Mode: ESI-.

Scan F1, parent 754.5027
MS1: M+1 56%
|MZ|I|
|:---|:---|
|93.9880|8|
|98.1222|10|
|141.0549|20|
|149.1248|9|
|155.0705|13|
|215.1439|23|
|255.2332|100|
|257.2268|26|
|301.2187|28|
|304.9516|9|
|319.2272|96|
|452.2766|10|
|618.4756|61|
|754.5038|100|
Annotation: C41H73NO9P-; most likely C41H74NO9P as [M-H]-. No structure assigned. Class: Glycerophospholipids. Estimated probability 0.98. Retention 6.6 min. Energy setting: 25.
Assigned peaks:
  141.0549: C7H9O3-
  155.0705: C8H11O3-
  215.1439: C15H19O-
  255.2332: C16H31O2-
  257.2268: C19H29-
  319.2272: C20H31O3-
  452.2766: C21H43NO7P-
  754.5038: precursor

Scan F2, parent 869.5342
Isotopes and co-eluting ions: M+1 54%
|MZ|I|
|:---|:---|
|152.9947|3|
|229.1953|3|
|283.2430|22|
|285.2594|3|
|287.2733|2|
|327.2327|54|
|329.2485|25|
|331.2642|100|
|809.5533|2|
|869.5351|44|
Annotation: PG 44:10, C50H79O10P, [M-H]-; phosphatidylglycerol (or its isomer BMP) by its class-specific fragments. Retention 6.7 min. Energy setting: 25.
Assigned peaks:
  283.2430: C21H31-
  327.2327: C22H31O2-
  329.2485: C22H33O2-
  331.2642: C22H35O2-
  869.5351: precursor

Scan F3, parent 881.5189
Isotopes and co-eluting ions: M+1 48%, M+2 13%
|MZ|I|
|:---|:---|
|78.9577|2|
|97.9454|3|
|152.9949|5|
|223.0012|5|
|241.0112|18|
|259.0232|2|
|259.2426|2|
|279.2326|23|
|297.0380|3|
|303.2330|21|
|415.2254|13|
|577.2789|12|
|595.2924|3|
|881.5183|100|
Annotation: Lipid: PI 18:2_20:4 (C47H79O13P, [M-H]-). Retention 6.7 min. Energy setting: 25.
Assigned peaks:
  152.9949: C3H6O5P-
  223.0012: C6H8O7P-
  241.0112: C6H10O8P-
  259.0232: C6H12O9P-
  259.2426: C19H31-
  279.2326: C18H31O2-
  297.0380: C9H14O9P-
  303.2330: C20H31O2-
  415.2254: C21H36O6P-
  577.2789: C27H46O11P-
  881.5183: precursor

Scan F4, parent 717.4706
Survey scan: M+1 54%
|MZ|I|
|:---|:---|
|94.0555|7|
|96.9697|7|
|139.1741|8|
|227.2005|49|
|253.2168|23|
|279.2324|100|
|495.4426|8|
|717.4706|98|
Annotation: C38H70O10P-; most likely C38H71O10P as [M-H]-. No structure assigned. Class: Glycerophospholipids. Estimated probability 0.98. Retention 6.8 min. Energy setting: 25.
Assigned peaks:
  96.9697: H2O4P-
  227.2005: C14H27O2-
  253.2168: C16H29O2-
  279.2324: C18H31O2-
  495.4426: C31H59O4-
  717.4706: precursor

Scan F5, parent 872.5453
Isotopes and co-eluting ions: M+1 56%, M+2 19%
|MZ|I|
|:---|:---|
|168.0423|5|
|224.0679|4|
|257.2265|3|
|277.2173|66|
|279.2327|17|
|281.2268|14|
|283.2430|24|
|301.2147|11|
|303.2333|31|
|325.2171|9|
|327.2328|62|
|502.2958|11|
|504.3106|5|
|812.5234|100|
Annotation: PC 18:3_22:6, C48H78NO8P, [M+HCOO]-; phosphatidylcholine by its class-specific fragments. Retention 6.8 min. Energy setting: 25.
Assigned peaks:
  168.0423: C4H11NO4P-
  277.2173: C18H29O2-
  279.2327: C18H31O2-
  281.2268: C21H29-
  283.2430: C21H31-
  303.2333: C20H31O2-
  325.2171: C22H29O2-
  327.2328: C22H31O2-
  502.2958: C32H40NO4-
  812.5234: C47H75NO8P- (C2H4O2 lost)

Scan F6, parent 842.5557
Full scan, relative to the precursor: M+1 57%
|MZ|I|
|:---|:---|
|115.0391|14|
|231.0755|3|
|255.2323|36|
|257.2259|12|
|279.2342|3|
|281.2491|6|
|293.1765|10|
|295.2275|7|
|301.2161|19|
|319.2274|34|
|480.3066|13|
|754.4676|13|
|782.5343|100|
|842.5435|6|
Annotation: C45H81NO11P-; most likely C44H80NO9P as [M+HCOO]-. No structure assigned. Class: Glycerophospholipids. Estimated probability 0.97. Retention 6.9 min. Energy setting: 25.
Assigned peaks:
  115.0391: C5H7O3-
  255.2323: C16H31O2-
  281.2491: C18H33O2-
  293.1765: C17H25O4-
  295.2275: C18H31O3-
  301.2161: C20H29O2-
  319.2274: C20H31O3-
  754.4676: C40H69NO10P- (C5H12O lost)
  782.5343: C43H77NO9P- (C2H4O2 lost)

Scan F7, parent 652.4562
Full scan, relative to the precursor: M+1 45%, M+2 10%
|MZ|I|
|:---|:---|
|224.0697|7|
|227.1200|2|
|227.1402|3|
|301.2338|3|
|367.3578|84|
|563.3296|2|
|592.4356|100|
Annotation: Level 3: LPC 24:0 | C32H66NO7P | [M+HCOO]-. Retention 6.9 min. Energy setting: 25.
Assigned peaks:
  224.0697: C7H15NO5P-
  367.3578: C24H47O2-
  592.4356: C31H63NO7P- (C2H4O2 lost)

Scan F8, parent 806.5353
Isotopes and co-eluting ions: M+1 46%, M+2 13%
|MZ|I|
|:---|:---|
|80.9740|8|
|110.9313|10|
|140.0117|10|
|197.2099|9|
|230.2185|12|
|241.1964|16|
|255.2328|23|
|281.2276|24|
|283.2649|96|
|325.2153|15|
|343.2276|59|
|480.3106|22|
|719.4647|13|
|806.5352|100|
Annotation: Ion formula C45H77NO9P-; adduct and structure open. Class: Glycerophospholipids. Estimated probability 1.00. Retention 6.9 min. Energy setting: 25.
Assigned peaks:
  80.9740: H2O3P-
  140.0117: C2H7NO4P-
  241.1964: C18H25-
  255.2328: C16H31O2-
  281.2276: C21H29-
  283.2649: C18H35O2-
  325.2153: C15H34O5P-
  343.2276: C22H31O3-
  480.3106: C30H42NO4-
  719.4647: C41H68O8P- (C4H9NO lost)
  806.5352: precursor

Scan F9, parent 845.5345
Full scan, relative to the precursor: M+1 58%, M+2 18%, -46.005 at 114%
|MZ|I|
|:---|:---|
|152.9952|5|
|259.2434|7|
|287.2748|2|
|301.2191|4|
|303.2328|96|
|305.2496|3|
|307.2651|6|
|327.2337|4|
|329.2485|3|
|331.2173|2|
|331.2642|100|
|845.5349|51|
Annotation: PG 20:4_22:4, C48H79O10P, [M-H]-; phosphatidylglycerol (or its isomer BMP) by its class-specific fragments. Retention 7.0 min. Energy setting: 25.
Assigned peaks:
  152.9952: C3H6O5P-
  259.2434: C19H31-
  303.2328: C20H31O2-
  331.2642: C22H35O2-
  845.5349: precursor

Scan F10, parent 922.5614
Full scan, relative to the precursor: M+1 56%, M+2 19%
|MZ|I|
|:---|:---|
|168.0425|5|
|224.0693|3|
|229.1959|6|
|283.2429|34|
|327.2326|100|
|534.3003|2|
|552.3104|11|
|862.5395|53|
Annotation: Lipid: PC 22:6_22:6 (C52H80NO8P, [M+HCOO]-). Retention 7.0 min. Energy setting: 25.
Assigned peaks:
  168.0425: C4H11NO4P-
  229.1959: C17H25-
  283.2429: C21H31-
  327.2326: C22H31O2-
  862.5395: C51H77NO8P- (C2H4O2 lost)

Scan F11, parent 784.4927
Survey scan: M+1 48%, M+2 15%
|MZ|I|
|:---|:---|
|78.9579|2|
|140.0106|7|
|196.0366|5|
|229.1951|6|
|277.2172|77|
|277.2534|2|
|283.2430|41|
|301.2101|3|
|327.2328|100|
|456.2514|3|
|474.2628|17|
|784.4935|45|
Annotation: Head-group and chain ions give phosphatidylethanolamine: PE 18:3_22:6, C45H72NO8P, [M-H]-. Chain lengths come from the fragments; sn-positions and double-bond positions are open. Retention 7.0 min. Energy setting: 25.
Assigned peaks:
  229.1951: C17H25-
  277.2172: C18H29O2-
  283.2430: C21H31-
  327.2328: C22H31O2-
  474.2628: C23H41NO7P-
  784.4935: precursor

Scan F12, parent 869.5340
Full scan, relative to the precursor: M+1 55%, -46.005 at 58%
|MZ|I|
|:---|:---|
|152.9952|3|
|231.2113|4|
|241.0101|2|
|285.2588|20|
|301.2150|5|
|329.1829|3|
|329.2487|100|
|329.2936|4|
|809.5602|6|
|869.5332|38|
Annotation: Head-group and chain ions give phosphatidylglycerol (or its isomer BMP): PG 22:5_22:5, C50H79O10P, [M-H]-. Retention 7.0 min. Energy setting: 25.
Assigned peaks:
  285.2588: C21H33-
  329.2487: C22H33O2-
  869.5332: precursor

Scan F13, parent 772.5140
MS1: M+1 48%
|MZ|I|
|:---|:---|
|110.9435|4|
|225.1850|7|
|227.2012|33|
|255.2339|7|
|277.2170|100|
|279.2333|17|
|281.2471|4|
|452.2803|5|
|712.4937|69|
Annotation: phosphatidylcholine; PC 14:0_18:3; C40H74NO8P; [M+HCOO]-. Retention 7.0 min. Energy setting: 25.
Assigned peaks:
  225.1850: C14H25O2-
  227.2012: C14H27O2-
  277.2170: C18H29O2-
  279.2333: C18H31O2-
  712.4937: C39H71NO8P- (C2H4O2 lost)

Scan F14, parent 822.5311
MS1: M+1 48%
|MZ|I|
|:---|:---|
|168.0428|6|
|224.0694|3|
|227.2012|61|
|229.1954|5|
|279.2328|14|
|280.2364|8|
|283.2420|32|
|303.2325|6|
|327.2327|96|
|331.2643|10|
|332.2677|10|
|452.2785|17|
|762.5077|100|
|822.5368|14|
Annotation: PC 14:0_22:6, C44H76NO8P, [M+HCOO]-; phosphatidylcholine by its class-specific fragments. Retention 7.1 min. Energy setting: 25.
Assigned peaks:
  168.0428: C4H11NO4P-
  227.2012: C14H27O2-
  229.1954: C17H25-
  279.2328: C18H31O2-
  283.2420: C21H31-
  303.2325: C20H31O2-
  327.2327: C22H31O2-
  331.2643: C22H35O2-
  452.2785: C21H43NO7P-
  762.5077: C43H73NO8P- (C2H4O2 lost)
  822.5368: precursor

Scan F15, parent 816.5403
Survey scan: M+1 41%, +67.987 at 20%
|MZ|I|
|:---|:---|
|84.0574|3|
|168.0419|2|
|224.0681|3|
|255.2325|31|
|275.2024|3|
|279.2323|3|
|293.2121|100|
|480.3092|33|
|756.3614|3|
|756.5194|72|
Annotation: C43H79NO11P-; most likely C42H78NO9P as [M+HCOO]-. No structure assigned. Class: Glycerophospholipids. Estimated probability 0.98. Retention 7.2 min. Energy setting: 25.
Assigned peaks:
  255.2325: C16H31O2-
  293.2121: C18H29O3-
  480.3092: C23H47NO7P-
  756.5194: C41H75NO9P- (C2H4O2 lost)

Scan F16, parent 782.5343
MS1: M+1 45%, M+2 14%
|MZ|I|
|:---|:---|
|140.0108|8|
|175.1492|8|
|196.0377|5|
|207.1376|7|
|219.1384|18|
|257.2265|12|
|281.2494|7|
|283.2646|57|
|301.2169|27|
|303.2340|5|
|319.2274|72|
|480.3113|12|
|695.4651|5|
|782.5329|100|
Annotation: Ion formula C43H77NO9P-; adduct and structure open. Class: Glycerophospholipids. Estimated probability 1.00. Retention 7.2 min. Energy setting: 25.
Assigned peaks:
  140.0108: C2H7NO4P-
  175.1492: C13H19-
  196.0377: C5H11NO5P-
  219.1384: C14H19O2-
  257.2265: C19H29-
  283.2646: C18H35O2-
  301.2169: C20H29O2-
  319.2274: C20H31O3-
  695.4651: C39H68O8P- (C4H9NO lost)
  782.5329: precursor

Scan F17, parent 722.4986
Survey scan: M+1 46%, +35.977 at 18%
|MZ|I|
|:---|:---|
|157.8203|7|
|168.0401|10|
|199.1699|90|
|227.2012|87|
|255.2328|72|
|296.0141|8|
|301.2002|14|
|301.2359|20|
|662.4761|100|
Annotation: [M+HCOO]- of PC 28:0, C36H72NO8P (rule-based lipid annotation). Retention 7.2 min. Energy setting: 25.
Assigned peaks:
  199.1699: C12H23O2-
  227.2012: C14H27O2-
  255.2328: C16H31O2-
  662.4761: C35H69NO8P- (C2H4O2 lost)

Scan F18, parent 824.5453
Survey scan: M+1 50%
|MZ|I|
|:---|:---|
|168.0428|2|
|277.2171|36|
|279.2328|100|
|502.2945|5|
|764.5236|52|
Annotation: phosphatidylcholine; PC 18:2_18:3; C44H78NO8P; [M+HCOO]-. Retention 7.2 min. Energy setting: 25.
Assigned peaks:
  277.2171: C18H29O2-
  279.2328: C18H31O2-
  502.2945: C25H45NO7P-
  764.5236: C43H75NO8P- (C2H4O2 lost)

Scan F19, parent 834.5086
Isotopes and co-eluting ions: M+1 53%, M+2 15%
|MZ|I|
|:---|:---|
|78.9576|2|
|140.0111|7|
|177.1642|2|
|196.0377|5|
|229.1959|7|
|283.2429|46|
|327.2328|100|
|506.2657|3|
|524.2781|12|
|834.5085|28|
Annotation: Lipid: PE 22:6_22:6 (C49H74NO8P, [M-H]-). Retention 7.3 min. Energy setting: 25.
Assigned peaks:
  140.0111: C2H7NO4P-
  196.0377: C5H11NO5P-
  229.1959: C17H25-
  283.2429: C21H31-
  327.2328: C22H31O2-
  524.2781: C27H43NO7P-
  834.5085: precursor

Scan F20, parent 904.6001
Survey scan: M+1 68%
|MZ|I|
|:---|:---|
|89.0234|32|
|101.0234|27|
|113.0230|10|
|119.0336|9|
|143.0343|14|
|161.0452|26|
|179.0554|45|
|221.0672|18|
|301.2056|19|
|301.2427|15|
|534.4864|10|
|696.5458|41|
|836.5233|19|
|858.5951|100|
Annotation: Ion formula C47H86NO15-; adduct and structure open. Class: Sphingolipids. Estimated probability 0.93. Retention 7.3 min. Energy setting: 25.
Assigned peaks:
  89.0234: C3H5O3-
  101.0234: C4H5O3-
  143.0343: C6H7O4-
  161.0452: C6H9O5-
  179.0554: C6H11O6-
  221.0672: C8H13O7-
  858.5951: C46H84NO13- (CH2O2 lost)

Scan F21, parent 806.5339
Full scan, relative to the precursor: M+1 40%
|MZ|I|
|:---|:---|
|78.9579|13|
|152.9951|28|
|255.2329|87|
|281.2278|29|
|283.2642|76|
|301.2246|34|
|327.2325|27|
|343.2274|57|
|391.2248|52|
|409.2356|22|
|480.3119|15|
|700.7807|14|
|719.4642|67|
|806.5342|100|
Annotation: C45H77NO9P-; most likely C45H78NO9P as [M-H]-. No structure assigned. Class: Glycerophospholipids. Estimated probability 0.95. Retention 7.3 min. Energy setting: 25.
Assigned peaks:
  152.9951: C3H6O5P-
  255.2329: C16H31O2-
  281.2278: C21H29-
  283.2642: C18H35O2-
  327.2325: C22H31O2-
  343.2274: C22H31O3-
  391.2248: C19H36O6P-
  409.2356: C19H38O7P-
  480.3119: C30H42NO4-
  719.4642: C41H68O8P- (C4H9NO lost)
  806.5342: precursor

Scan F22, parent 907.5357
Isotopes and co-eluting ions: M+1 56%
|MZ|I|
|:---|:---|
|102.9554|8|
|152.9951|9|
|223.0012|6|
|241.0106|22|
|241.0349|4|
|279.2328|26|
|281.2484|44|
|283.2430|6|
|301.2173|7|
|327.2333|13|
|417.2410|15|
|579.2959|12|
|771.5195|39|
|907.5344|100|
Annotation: Lipid: PI 18:1_22:6 (C49H81O13P, [M-H]-). Retention 7.3 min. Energy setting: 25.
Assigned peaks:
  152.9951: C3H6O5P-
  223.0012: C6H8O7P-
  241.0349: C10H9O7-
  279.2328: C18H31O2-
  281.2484: C18H33O2-
  283.2430: C21H31-
  301.2173: C20H29O2-
  327.2333: C22H31O2-
  417.2410: C21H38O6P-
  771.5195: C42H76O10P- (C7H4O3 lost)
  907.5344: precursor

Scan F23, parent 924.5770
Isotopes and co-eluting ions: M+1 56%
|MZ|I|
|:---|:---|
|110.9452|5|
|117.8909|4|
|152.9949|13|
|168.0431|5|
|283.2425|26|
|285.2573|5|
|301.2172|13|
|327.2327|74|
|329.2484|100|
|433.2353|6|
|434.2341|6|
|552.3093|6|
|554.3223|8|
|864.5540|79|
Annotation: phosphatidylcholine; PC 22:5_22:6; C52H82NO8P; [M+HCOO]-. Retention 7.3 min. Energy setting: 25.
Assigned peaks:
  152.9949: C3H6O5P-
  168.0431: C4H11NO4P-
  283.2425: C21H31-
  301.2172: C20H29O2-
  327.2327: C22H31O2-
  329.2484: C22H33O2-
  433.2353: C21H38O7P-
  434.2341: C27H32NO4-
  552.3093: C29H47NO7P-
  864.5540: C51H79NO8P- (C2H4O2 lost)

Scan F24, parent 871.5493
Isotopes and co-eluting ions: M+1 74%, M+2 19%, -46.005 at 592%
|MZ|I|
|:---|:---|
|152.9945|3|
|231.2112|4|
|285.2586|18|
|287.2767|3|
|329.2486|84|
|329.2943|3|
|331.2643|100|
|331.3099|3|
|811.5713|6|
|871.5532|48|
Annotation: Fragments are those of a phosphatidylglycerol (or its isomer BMP). Mass fits PG 22:4_22:5, C50H81O10P, as [M-H]-. Double-bond positions are not determined. Retention 7.3 min. Energy setting: 25.
Assigned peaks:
  231.2112: C17H27-
  285.2586: C21H33-
  329.2486: C22H33O2-
  331.2643: C22H35O2-
  871.5532: precursor

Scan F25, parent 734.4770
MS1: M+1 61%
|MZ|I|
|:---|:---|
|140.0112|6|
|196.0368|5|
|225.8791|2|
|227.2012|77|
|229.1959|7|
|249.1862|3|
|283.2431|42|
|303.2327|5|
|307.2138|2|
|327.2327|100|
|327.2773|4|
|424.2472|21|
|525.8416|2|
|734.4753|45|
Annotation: [M-H]- of PE 14:0_22:6, C41H70NO8P (rule-based lipid annotation). Retention 7.4 min. Energy setting: 25.
Assigned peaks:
  140.0112: C2H7NO4P-
  227.2012: C14H27O2-
  229.1959: C17H25-
  283.2431: C21H31-
  303.2327: C20H31O2-
  327.2327: C22H31O2-
  424.2472: C19H39NO7P-
  734.4753: precursor

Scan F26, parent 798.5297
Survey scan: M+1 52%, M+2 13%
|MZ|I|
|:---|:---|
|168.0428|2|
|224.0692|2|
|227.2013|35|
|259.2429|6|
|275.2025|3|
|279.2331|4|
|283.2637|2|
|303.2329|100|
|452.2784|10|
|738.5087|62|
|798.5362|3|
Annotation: phosphatidylcholine; PC 14:0_20:4; C42H76NO8P; [M+HCOO]-. Double-bond positions are not determined. Retention 7.5 min. Energy setting: 25.
Assigned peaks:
  227.2013: C14H27O2-
  259.2429: C19H31-
  279.2331: C18H31O2-
  303.2329: C20H31O2-
  452.2784: C21H43NO7P-
  738.5087: C41H73NO8P- (C2H4O2 lost)
  798.5362: precursor

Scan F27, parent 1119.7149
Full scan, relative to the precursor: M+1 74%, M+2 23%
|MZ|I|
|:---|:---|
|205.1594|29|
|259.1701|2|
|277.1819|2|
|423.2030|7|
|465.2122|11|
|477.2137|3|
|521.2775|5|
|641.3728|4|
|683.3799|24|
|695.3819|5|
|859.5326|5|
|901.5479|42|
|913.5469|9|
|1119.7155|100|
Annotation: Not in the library, but it fragments like Antioxidant 1010 (CC(C)(C)c1cc(CCC(=O)OCC(COC(=O)CCc2cc(C(C)(C)C)c(O)c(C(C)(C)C)c2)(COC(=O)CCc2cc(C(C)(C)C)c(O)c(C(C)(C)C)c2)COC(=O)CCc2cc(C(C)(C)C)c(O)c(C(C)(C)C)c2)cc(C(C)(C)C)c1O) offset by -56.0626 = -C4H8. Ion C69H99O12-, neutral C69H100O12. The link is tentative. Retention 7.5 min. Energy setting: 25.
Assigned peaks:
  205.1594: C14H21O-
  465.2122: C24H33O9-
  683.3799: C39H55O10-
  901.5479: C54H77O11-
  913.5469: C55H77O11-
  1119.7155: precursor

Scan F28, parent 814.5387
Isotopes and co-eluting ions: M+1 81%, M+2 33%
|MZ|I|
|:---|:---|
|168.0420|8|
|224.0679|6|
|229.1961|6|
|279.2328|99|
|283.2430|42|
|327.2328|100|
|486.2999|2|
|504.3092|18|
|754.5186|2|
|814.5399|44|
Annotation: Ion formula C47H77NO8P-; adduct and structure open. Class: Glycerophospholipids. Estimated probability 0.99. Retention 7.5 min. Energy setting: 25.
Assigned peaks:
  168.0420: C4H11NO4P-
  229.1961: C17H25-
  279.2328: C18H31O2-
  283.2430: C21H31-
  327.2328: C22H31O2-
  504.3092: C25H47NO7P-
  814.5399: precursor

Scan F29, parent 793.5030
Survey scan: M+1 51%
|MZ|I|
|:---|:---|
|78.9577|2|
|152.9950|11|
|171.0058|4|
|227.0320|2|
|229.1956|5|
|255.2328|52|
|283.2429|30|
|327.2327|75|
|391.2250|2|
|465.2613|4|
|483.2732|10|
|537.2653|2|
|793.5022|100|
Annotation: phosphatidylglycerol (or its isomer BMP); PG 16:0_22:6; C44H75O10P; [M-H]-. Retention 7.5 min. Energy setting: 25.
Assigned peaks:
  152.9950: C3H6O5P-
  171.0058: C3H8O6P-
  229.1956: C17H25-
  255.2328: C16H31O2-
  283.2429: C21H31-
  327.2327: C22H31O2-
  465.2613: C22H42O8P-
  483.2732: C22H44O9P-
  793.5022: precursor

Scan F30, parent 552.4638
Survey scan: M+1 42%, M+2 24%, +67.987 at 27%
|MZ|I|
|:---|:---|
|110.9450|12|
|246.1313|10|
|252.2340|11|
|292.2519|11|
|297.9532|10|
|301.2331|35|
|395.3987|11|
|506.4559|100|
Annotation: Ion formula C33H62NO5-; adduct and structure open. Estimated probability 0.94. Retention 7.5 min. Energy setting: 25.
Assigned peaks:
  252.2340: C16H30NO-
  506.4559: C32H60NO3- (CH2O2 lost)

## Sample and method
Acquired on: Thermo Q Exactive Plus Orbitrap
Run type: pooled QC
Method: negative mode, reversed phase C18
Sample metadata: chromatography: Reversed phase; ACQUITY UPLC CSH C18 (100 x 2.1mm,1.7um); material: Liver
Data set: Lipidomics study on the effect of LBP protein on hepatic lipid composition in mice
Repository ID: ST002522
